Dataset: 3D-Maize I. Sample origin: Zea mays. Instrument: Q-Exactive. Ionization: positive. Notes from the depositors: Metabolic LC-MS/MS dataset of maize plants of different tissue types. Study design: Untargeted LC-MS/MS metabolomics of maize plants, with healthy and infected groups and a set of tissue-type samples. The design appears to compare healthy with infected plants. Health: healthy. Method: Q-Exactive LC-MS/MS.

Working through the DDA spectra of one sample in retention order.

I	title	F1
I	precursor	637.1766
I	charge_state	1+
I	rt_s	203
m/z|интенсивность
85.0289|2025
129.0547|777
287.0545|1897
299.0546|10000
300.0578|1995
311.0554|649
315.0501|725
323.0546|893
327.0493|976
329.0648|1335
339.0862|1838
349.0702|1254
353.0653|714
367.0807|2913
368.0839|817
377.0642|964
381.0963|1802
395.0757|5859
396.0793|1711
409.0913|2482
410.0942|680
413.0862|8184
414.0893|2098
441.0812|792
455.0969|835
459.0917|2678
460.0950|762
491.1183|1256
Likely formula C29H32O16 ([M+H]+, ion C29H33O16+).
Peak formulas, by exact mass: 491.1183: C23H23O12+ | 459.0917: C22H19O11+ | 455.0969: C23H19O10+ | 441.0812: C22H17O10+ | 413.0862: C21H17O9+ | 409.0913: C22H17O8+ | 395.0757: C21H15O8+ | 381.0963: C21H17O7+ | 367.0807: C20H15O7+ | 353.0653: C19H13O7+ | 349.0702: C20H13O6+ | 339.0862: C19H15O6+ | 329.0648: C17H13O7+ | 327.0493: C17H11O7+ | 323.0546: C18H11O6+ | 315.0501: C16H11O7+ | 311.0554: C17H11O6+ | 299.0546: C16H11O6+ | 287.0545: C15H11O6+ | 129.0547: C6H9O3+ | 85.0289: C4H5O2+

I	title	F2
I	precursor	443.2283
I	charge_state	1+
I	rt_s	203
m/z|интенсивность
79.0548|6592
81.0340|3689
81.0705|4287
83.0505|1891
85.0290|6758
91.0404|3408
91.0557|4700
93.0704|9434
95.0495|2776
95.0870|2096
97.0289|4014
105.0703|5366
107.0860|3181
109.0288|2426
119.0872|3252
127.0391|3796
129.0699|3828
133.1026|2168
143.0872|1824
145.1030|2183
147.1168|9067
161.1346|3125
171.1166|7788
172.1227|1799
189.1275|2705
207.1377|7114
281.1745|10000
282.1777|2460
Composition C22H35O9+; not identified further.
Peak formulas, by exact mass: 281.1745: C16H25O4+ | 207.1377: C13H19O2+ | 189.1275: C13H17O+ | 171.1166: C13H15+ | 147.1168: C11H15+ | 129.0699: C10H9+ | 127.0391: C6H7O3+ | 109.0288: C6H5O2+ | 107.0860: C8H11+ | 105.0703: C8H9+ | 97.0289: C5H5O2+ | 95.0495: C6H7O+ | 93.0704: C7H9+ | 85.0290: C4H5O2+ | 81.0705: C6H9+ | 81.0340: C5H5O+ | 79.0548: C6H7+

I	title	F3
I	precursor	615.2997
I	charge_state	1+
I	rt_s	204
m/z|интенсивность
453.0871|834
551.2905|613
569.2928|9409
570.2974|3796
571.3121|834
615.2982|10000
Unknown.

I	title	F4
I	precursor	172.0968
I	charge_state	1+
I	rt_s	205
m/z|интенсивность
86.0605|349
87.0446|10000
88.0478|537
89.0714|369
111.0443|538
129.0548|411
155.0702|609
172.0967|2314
Composition C8H14NO3+; not identified further.
Peak formulas, by exact mass: 172.0967: precursor | 155.0702: C8H11O3+ (NH3 lost) | 129.0548: C6H9O3+ (C2H5N lost) | 111.0443: C6H7O2+ (C2H7NO lost) | 87.0446: C4H7O2+ (C4H7NO lost)

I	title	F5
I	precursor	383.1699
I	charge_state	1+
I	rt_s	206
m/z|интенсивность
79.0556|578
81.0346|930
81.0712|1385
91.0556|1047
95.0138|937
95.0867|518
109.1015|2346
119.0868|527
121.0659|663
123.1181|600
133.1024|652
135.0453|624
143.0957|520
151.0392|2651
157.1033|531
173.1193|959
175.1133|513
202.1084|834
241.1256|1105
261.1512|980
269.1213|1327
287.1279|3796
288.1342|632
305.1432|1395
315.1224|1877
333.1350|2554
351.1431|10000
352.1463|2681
Composition C19H27O8+; not identified further. This ion alone may not settle the call.
Peak formulas, by exact mass: 351.1431: C18H23O7+ (CH4O lost) | 333.1350: C18H21O6+ (CH6O2 lost) | 315.1224: C18H19O5+ (CH8O3 lost) | 287.1279: C17H19O4+ (C2H8O4 lost) | 151.0392: C8H7O3+ | 135.0453: C8H7O2+ | 133.1024: C10H13+ | 123.1181: C9H15+ | 121.0659: C8H9O+ | 119.0868: C9H11+ | 109.1015: C8H13+ | 95.0867: C7H11+ | 95.0138: C5H3O2+ | 81.0346: C5H5O+

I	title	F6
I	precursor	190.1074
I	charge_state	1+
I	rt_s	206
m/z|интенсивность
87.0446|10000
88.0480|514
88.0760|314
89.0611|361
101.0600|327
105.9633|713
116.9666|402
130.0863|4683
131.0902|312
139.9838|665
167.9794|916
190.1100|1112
Composition C8H16NO4+; not identified further. Class: Carboxylic acids and derivatives.
Peak formulas, by exact mass: 190.1100: precursor | 130.0863: C6H12NO2+ (C2H4O2 lost) | 87.0446: C4H7O2+

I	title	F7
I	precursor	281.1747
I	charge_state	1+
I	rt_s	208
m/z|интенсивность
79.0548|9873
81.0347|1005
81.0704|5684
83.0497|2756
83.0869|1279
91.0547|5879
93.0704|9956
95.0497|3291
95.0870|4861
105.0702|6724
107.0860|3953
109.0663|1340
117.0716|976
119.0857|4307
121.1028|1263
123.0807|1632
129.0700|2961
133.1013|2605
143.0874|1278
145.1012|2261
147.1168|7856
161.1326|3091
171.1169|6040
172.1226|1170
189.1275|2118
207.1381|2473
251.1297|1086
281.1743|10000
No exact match. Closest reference: 3-methylidene-4-[(E)-3-methyl-4-(4-methyl-5-oxooxolan-2-yl)but-2-enyl]oxolan-2-one, C=C1C(=O)OCC1CC=C(C)CC1CC(C)C(=O)O1 ([M+H]+ 265.1434), shifted by +16.0313 (+CH4). 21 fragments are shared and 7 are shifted. Ion C16H25O4+, neutral C16H24O4. The scaffold is a hypothesis.
Peak formulas, by exact mass: 281.1743: precursor | 189.1275: C13H17O+ (C3H8O3 lost) | 171.1169: C13H15+ | 161.1326: C12H17+ | 147.1168: C11H15+ | 145.1012: C11H13+ | 133.1013: C10H13+ | 129.0700: C10H9+ | 123.0807: C8H11O+ | 119.0857: C9H11+ | 107.0860: C8H11+ | 105.0702: C8H9+ | 95.0497: C6H7O+ | 93.0704: C7H9+ | 91.0547: C7H7+ | 81.0704: C6H9+ | 79.0548: C6H7+

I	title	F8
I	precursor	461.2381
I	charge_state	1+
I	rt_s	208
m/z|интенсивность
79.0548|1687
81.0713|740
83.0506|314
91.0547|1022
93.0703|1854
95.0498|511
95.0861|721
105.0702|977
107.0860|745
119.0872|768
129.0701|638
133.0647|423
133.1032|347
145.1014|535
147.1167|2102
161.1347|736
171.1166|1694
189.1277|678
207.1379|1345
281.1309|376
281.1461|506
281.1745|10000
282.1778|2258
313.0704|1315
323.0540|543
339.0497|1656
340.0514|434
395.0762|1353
Likely formula C22H36O10 ([M+H]+, ion C22H37O10+).
Peak formulas, by exact mass: 281.1745: C16H25O4+ | 207.1379: C13H19O2+ | 189.1277: C13H17O+ | 171.1166: C13H15+ | 147.1167: C11H15+ | 145.1014: C11H13+ | 133.0647: C9H9O+ | 129.0701: C10H9+ | 107.0860: C8H11+ | 105.0702: C8H9+ | 95.0861: C7H11+ | 95.0498: C6H7O+ | 93.0703: C7H9+ | 91.0547: C7H7+ | 79.0548: C6H7+

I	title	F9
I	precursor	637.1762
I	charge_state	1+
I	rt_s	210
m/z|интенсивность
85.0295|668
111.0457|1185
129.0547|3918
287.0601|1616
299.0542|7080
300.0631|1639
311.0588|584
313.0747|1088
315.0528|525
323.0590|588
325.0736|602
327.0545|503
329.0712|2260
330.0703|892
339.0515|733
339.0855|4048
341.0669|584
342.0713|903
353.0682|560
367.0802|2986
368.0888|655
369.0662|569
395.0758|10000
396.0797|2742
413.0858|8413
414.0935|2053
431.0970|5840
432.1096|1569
Likely formula C29H32O16 ([M+H]+, ion C29H33O16+).
Peak formulas, by exact mass: 431.0970: C21H19O10+ | 414.0935: C21H18O9+• | 413.0858: C21H17O9+ | 395.0758: C21H15O8+ | 369.0662: C12H17O13+ | 367.0802: C20H15O7+ | 353.0682: C19H13O7+ | 341.0669: C18H13O7+ | 339.0855: C19H15O6+ | 339.0515: C18H11O7+ | 329.0712: C10H17O12+ | 300.0631: C16H12O6+• | 299.0542: C16H11O6+ | 287.0601: C8H15O11+ | 129.0547: C6H9O3+ | 85.0295: C4H5O2+

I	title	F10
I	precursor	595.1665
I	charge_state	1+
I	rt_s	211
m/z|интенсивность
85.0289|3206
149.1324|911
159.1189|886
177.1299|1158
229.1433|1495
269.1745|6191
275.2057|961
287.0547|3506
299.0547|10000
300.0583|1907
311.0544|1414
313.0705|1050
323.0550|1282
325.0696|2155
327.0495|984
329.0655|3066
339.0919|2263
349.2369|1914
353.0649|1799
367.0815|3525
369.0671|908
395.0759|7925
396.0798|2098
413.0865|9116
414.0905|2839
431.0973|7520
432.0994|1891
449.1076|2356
Composition C27H31O15+; not identified further.
Peak formulas, by exact mass: 449.1076: C21H21O11+ | 431.0973: C21H19O10+ | 413.0865: C21H17O9+ | 369.0671: C12H17O13+ | 367.0815: C20H15O7+ | 353.0649: C19H13O7+ | 339.0919: C12H19O11+ | 329.0655: C17H13O7+ | 327.0495: C17H11O7+ | 323.0550: C18H11O6+ | 313.0705: C17H13O6+ | 311.0544: C17H11O6+ | 299.0547: C16H11O6+ | 287.0547: C15H11O6+ | 269.1745: C15H25O4+ | 229.1433: C12H21O4+ | 149.1324: C11H17+ | 85.0289: C4H5O2+

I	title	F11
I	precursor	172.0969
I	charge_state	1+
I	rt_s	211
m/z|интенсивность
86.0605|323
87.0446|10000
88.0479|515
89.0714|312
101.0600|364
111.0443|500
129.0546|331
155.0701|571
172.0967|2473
Composition C8H14NO3+; not identified further.
Peak formulas, by exact mass: 172.0967: precursor | 155.0701: C8H11O3+ (NH3 lost) | 111.0443: C6H7O2+ (C2H7NO lost) | 87.0446: C4H7O2+ (C4H7NO lost)

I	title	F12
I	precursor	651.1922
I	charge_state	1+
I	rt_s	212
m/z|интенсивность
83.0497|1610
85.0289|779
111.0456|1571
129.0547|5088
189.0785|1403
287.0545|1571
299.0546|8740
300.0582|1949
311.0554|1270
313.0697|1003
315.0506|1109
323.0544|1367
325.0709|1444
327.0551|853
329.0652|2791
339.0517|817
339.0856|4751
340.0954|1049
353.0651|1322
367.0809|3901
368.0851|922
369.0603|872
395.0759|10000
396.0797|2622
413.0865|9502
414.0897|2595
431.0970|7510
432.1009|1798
Likely formula C30H34O16 ([M+H]+, ion C30H35O16+). Class: Flavonoids.
Peak formulas, by exact mass: 431.0970: C21H19O10+ | 413.0865: C21H17O9+ | 395.0759: C21H15O8+ | 369.0603: C19H13O8+ | 367.0809: C20H15O7+ | 353.0651: C19H13O7+ | 340.0954: C19H16O6+• | 339.0856: C19H15O6+ | 339.0517: C18H11O7+ | 329.0652: C17H13O7+ | 327.0551: C10H15O12+ | 325.0709: C18H13O6+ | 323.0544: C18H11O6+ | 315.0506: C16H11O7+ | 311.0554: C17H11O6+ | 299.0546: C16H11O6+ | 287.0545: C15H11O6+ | 129.0547: C6H9O3+ | 85.0289: C4H5O2+ | 83.0497: C5H7O+

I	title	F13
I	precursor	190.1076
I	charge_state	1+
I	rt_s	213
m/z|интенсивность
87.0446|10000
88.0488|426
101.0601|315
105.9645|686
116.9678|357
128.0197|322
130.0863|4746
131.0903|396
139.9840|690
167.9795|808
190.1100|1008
Composition C8H16NO4+; not identified further. Class: Carboxylic acids and derivatives.
Peak formulas, by exact mass: 190.1100: precursor | 130.0863: C6H12NO2+ (C2H4O2 lost) | 87.0446: C4H7O2+

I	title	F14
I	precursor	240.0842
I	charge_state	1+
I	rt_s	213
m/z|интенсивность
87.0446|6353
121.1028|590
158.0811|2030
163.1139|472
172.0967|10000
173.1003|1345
Likely formula C9H15NO5 ([M+Na]+, ion C9H15NNaO5+). Class: Carboxylic acids and derivatives. This ion alone may not settle the call.
Peak formulas, by exact mass: 172.0967: C8H14NO3+ (CHNaO2 lost) | 158.0811: C7H12NO3+ (C2H3NaO2 lost) | 87.0446: C4H7O2+

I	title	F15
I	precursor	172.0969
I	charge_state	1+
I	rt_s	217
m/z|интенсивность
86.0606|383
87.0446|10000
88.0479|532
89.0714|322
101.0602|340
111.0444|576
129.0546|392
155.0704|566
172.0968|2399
Composition C8H14NO3+; not identified further.
Peak formulas, by exact mass: 172.0968: precursor | 155.0704: C8H11O3+ (NH3 lost) | 111.0444: C6H7O2+ (C2H7NO lost) | 87.0446: C4H7O2+ (C4H7NO lost)

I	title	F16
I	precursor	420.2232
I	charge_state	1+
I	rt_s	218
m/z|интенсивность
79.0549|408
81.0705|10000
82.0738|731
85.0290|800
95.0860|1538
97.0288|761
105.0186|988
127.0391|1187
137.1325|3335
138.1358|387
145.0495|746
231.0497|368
Likely formula C19H30O9 ([M+NH4]+, ion C19H34NO9+).
Candidates for C19H30O9 [M+NH4]+, with the chance of each: C=CC(C)(CCC=C(C)C)OC1OC(COC(=O)CC(=O)O)C(O)C(O)C1O: 44% | CC(C)=CCCC(C)=CCOC1OC(COC(=O)CC(=O)O)C(O)C(O)C1O: 33% | none of these: 23%
Peak formulas, by exact mass: 145.0495: C6H9O4+ | 137.1325: C10H17+ | 127.0391: C6H7O3+ | 105.0186: C3H5O4+ | 97.0288: C5H5O2+ | 95.0860: C7H11+ | 85.0290: C4H5O2+ | 81.0705: C6H9+ | 79.0549: C6H7+

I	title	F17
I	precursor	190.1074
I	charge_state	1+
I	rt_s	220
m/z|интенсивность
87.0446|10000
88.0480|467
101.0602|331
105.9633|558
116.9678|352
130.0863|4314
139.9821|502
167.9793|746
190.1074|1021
Composition C8H16NO4+; not identified further. Class: Carboxylic acids and derivatives.
Peak formulas, by exact mass: 190.1074: precursor | 130.0863: C6H12NO2+ (C2H4O2 lost) | 87.0446: C4H7O2+

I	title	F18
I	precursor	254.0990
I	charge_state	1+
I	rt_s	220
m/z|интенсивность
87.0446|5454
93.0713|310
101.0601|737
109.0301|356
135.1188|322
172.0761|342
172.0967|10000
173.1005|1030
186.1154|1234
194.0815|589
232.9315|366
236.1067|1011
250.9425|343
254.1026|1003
Likely formula C10H17NO5 ([M+Na]+, ion C10H17NNaO5+). Class: Carboxylic acids and derivatives. This ion alone may not settle the call.
Peak formulas, by exact mass: 254.1026: precursor | 194.0815: C10H12NO3+ (H5NaO2 lost) | 172.0967: C8H14NO3+ (C2H3NaO2 lost) | 101.0601: C5H9O2+ | 87.0446: C4H7O2+

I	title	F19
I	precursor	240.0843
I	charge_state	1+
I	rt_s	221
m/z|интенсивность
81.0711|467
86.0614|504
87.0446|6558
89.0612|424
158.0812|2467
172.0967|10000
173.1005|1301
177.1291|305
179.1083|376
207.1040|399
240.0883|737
Likely formula C9H15NO5 ([M+Na]+, ion C9H15NNaO5+). Class: Carboxylic acids and derivatives. This ion alone may not settle the call.
Peak formulas, by exact mass: 172.0967: C8H14NO3+ (CHNaO2 lost) | 158.0812: C7H12NO3+ (C2H3NaO2 lost) | 87.0446: C4H7O2+

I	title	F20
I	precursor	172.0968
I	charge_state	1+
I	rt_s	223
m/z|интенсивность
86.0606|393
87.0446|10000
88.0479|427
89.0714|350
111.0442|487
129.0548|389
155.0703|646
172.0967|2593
Composition C8H14NO3+; not identified further.
Peak formulas, by exact mass: 172.0967: precursor | 155.0703: C8H11O3+ (NH3 lost) | 111.0442: C6H7O2+ (C2H7NO lost) | 87.0446: C4H7O2+ (C4H7NO lost)
